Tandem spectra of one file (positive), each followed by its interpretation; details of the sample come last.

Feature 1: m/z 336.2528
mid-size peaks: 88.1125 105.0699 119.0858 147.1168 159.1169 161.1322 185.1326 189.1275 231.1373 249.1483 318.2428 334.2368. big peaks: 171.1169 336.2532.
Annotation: The ion is C20H34NO3+. Confidence 1.00. RT = 647 s.
Peaks: 88.1125 = C5H14N+ | 105.0699 = C8H9+ | 119.0858 = C9H11+ | 147.1168 = C11H15+ | 159.1169 = C12H15+ | 161.1322 = C12H17+ | 171.1169 = C13H15+ | 189.1275 = C13H17O+ | 249.1483 = C15H21O3+ | 318.2428 = C20H32NO2+ | 336.2532 = C20H34NO3+ precursor

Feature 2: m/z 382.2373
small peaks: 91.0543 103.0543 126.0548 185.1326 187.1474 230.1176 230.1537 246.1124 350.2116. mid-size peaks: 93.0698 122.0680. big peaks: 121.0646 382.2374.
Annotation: The ion is C24H32NO3+. Confidence 0.92. RT = 649 s.
Peaks: 93.0698 = C7H9+ | 103.0543 = C8H7+ | 121.0646 = C8H9O+ | 187.1474 = C14H19+ | 246.1124 = C14H16NO3+ | 382.2374 = C24H32NO3+ precursor

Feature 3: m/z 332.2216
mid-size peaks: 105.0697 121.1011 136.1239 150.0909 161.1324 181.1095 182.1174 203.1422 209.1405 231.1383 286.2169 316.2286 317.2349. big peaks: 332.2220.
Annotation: The ion is C20H30NO3+. Confidence 0.99. RT = 653 s.
Peaks: 105.0697 = C8H9+ | 150.0909 = C9H12NO+ | 161.1324 = C12H17+ | 181.1095 = C10H15NO2+• | 182.1174 = C10H16NO2+ | 203.1422 = C14H19O+ | 209.1405 = C12H19NO2+• | 231.1383 = C15H19O2+ | 286.2169 = C19H28NO+ | 332.2220 = C20H30NO3+ precursor

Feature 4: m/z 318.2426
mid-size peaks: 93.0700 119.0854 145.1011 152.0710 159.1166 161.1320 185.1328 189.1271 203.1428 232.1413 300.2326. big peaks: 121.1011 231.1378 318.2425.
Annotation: C20H32NO2+; most likely C20H31NO2 as [M+H]+. No structure assigned. Class: Prenol lipids. Confidence 0.93. RT = 654 s.
Peaks: 93.0700 = C7H9+ | 119.0854 = C9H11+ | 145.1011 = C11H13+ | 152.0710 = C8H10NO2+ | 159.1166 = C12H15+ | 161.1320 = C12H17+ | 185.1328 = C14H17+ | 189.1271 = C13H17O+ | 203.1428 = C14H19O+ | 231.1378 = C15H19O2+ | 300.2326 = C20H30NO+ | 318.2425 = C20H32NO2+ precursor

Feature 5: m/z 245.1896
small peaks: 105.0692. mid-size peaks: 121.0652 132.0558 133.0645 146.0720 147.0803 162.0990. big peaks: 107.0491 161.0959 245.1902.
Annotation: The ion is C17H25O+. Confidence 0.99. RT = 677 s.
Peaks: 105.0692 = C8H9+ | 107.0491 = C7H7O+ | 121.0652 = C8H9O+ | 133.0645 = C9H9O+ | 147.0803 = C10H11O+ | 161.0959 = C11H13O+ | 245.1902 = C17H25O+ precursor

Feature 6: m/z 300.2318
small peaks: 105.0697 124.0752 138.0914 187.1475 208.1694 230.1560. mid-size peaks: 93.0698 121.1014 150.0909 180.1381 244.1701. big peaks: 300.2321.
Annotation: The ion is C20H30NO+. Confidence 1.00. RT = 682 s.
Peaks: 93.0698 = C7H9+ | 105.0697 = C8H9+ | 124.0752 = C7H10NO+ | 138.0914 = C8H12NO+ | 150.0909 = C9H12NO+ | 180.1381 = C11H18NO+ | 187.1475 = C14H19+ | 208.1694 = C13H22NO+ | 244.1701 = C16H22NO+ | 300.2321 = C20H30NO+ precursor

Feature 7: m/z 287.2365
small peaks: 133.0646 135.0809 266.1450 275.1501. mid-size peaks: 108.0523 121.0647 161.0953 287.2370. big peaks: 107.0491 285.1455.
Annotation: The ion is C20H31O+. Confidence 1.00. RT = 682 s.
Peaks: 107.0491 = C7H7O+ | 121.0647 = C8H9O+ | 133.0646 = C9H9O+ | 135.0809 = C9H11O+ | 161.0953 = C11H13O+ | 287.2370 = C20H31O+ precursor
Structure candidates for C20H30O [M+H]+, most likely first: 14-Isopropylpodocarpa-8,11,13-trien-13-ol, CC(C)c1c(O)ccc2c1CCC1C(C)(C)CCCC21C, p=0.15 | Ferruginol, CC(C)c1cc2c(cc1O)C1(C)CCCC(C)(C)C1CC2, p=0.05 | other, p=0.80

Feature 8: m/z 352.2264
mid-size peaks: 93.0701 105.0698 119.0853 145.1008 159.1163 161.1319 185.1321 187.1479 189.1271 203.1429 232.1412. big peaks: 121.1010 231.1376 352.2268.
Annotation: The ion is C23H30NO2+. Confidence 0.97. RT = 692 s.
Peaks: 93.0701 = C7H9+ | 105.0698 = C8H9+ | 119.0853 = C9H11+ | 145.1008 = C11H13+ | 159.1163 = C12H15+ | 161.1319 = C12H17+ | 185.1321 = C14H17+ | 187.1479 = C14H19+ | 189.1271 = C13H17O+ | 203.1429 = C14H19O+ | 231.1376 = C15H19O2+ | 352.2268 = C23H30NO2+ precursor

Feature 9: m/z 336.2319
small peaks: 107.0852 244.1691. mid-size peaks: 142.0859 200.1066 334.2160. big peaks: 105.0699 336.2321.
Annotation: C23H30NO+; most likely C23H29NO as [M+H]+. No structure assigned. Confidence 0.91. RT = 694 s.
Peaks: 105.0699 = C8H9+ | 107.0852 = C8H11+ | 200.1066 = C13H14NO+ | 244.1691 = C16H22NO+ | 336.2321 = C23H30NO+ precursor
Structure candidates for C23H29NO [M+H]+, most likely first: C=C1CCCC2(C)CC3C(=C(C)C(=O)N3CCc3ccccc3)CC12 (in silico), p=0.08 | C=C1C=CCC(C)(C)C1CCC1=CCN(CCc2ccccc2)C1=O (in silico), p=0.04 | other, p=0.88

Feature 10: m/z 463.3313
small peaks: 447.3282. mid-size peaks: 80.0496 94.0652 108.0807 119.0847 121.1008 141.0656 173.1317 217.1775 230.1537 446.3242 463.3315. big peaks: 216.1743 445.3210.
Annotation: The ion is C30H43N2O2+. Confidence 1.00. RT = 700 s.
Peaks: 80.0496 = C5H6N+ | 94.0652 = C6H8N+ | 108.0807 = C7H10N+ | 119.0847 = C9H11+ | 141.0656 = C6H9N2O2+ | 173.1317 = C13H17+ | 216.1743 = C15H22N+ | 230.1537 = C15H20NO+ | 445.3210 = C30H41N2O+ | 463.3315 = C30H43N2O2+ precursor

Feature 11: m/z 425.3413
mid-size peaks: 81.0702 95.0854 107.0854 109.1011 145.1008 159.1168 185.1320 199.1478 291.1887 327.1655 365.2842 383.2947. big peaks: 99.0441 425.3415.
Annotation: The ion is C29H45O2+. Confidence 0.99. RT = 708 s.
Peaks: 81.0702 = C6H9+ | 95.0854 = C7H11+ | 99.0441 = C5H7O2+ | 107.0854 = C8H11+ | 109.1011 = C8H13+ | 145.1008 = C11H13+ | 159.1168 = C12H15+ | 185.1320 = C14H17+ | 199.1478 = C15H19+ | 365.2842 = C26H37O+ | 383.2947 = C26H39O2+ | 425.3415 = C29H45O2+ precursor

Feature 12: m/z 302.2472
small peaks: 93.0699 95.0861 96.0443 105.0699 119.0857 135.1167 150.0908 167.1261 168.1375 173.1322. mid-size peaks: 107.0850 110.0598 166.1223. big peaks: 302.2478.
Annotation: C20H32NO+; most likely C20H31NO as [M+H]+. No structure assigned. Confidence 0.95. RT = 714 s.
Peaks: 93.0699 = C7H9+ | 95.0861 = C7H11+ | 96.0443 = C5H6NO+ | 105.0699 = C8H9+ | 107.0850 = C8H11+ | 110.0598 = C6H8NO+ | 119.0857 = C9H11+ | 150.0908 = C9H12NO+ | 166.1223 = C10H16NO+ | 168.1375 = C10H18NO+ | 173.1322 = C13H17+ | 302.2478 = C20H32NO+ precursor

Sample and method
Sample origin: Dysidea (sponge)
Run details: extract: dichloromethane-methanol (1:1); setting: Solomon Islands; material: frozen sponge tissue; method: C18 reversed phase, positive ESI, Bruker ImpactII Qq-TOF
Title: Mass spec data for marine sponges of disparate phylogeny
